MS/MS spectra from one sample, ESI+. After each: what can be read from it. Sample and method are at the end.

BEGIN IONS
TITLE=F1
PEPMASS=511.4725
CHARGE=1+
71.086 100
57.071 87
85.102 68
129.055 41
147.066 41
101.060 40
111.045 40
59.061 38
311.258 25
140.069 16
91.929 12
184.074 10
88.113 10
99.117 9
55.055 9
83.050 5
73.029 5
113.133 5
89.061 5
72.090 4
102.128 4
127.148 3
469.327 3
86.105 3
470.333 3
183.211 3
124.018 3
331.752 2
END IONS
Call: Composition C32H63O4+; not identified further. Class: Fatty Acyls. Confidence 0.98. Observed at 179 s.
Peak assignments: 311.258: C19H35O3+; 147.066: C6H11O4+; 129.055: C6H9O3+; 113.133: C8H17+; 111.045: C6H7O2+; 101.060: C5H9O2+; 99.117: C7H15+; 85.102: C6H13+; 83.050: C5H7O+; 73.029: C3H5O2+; 71.086: C5H11+; 57.071: C4H9+; 55.055: C4H7+

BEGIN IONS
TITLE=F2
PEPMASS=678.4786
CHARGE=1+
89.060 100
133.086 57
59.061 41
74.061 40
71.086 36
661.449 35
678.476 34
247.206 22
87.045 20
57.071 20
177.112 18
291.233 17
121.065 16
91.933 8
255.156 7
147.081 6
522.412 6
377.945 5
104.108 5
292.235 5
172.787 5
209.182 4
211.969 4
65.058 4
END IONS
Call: Composition C35H68NO11+; not identified further. Class: Phenol ethers. Confidence 0.97. Observed at 180 s.
Peak assignments: 678.476: C35H68NO11+ precursor; 291.233: C19H31O2+; 247.206: C17H27O+; 177.112: C8H17O4+; 147.081: C10H11O+; 133.086: C6H13O3+; 121.065: C8H9O+; 89.060: C4H9O2+; 87.045: C4H7O2+; 71.086: C5H11+; 57.071: C4H9+

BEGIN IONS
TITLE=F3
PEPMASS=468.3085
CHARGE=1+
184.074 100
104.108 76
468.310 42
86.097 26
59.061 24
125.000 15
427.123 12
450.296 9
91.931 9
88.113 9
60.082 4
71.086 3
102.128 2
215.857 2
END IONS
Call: [M+H]+ of LPC 14:0, C22H46NO7P (rule-based lipid annotation). Observed at 182 s.
Peak assignments: 468.310: C22H47NO7P+ precursor; 184.074: C5H15NO4P+; 125.000: C2H6O4P+; 104.108: C5H14NO+; 88.113: C5H14N+; 86.097: C5H12N+

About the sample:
Species: Homo sapiens
Instrument: Q-Exactive
Preparation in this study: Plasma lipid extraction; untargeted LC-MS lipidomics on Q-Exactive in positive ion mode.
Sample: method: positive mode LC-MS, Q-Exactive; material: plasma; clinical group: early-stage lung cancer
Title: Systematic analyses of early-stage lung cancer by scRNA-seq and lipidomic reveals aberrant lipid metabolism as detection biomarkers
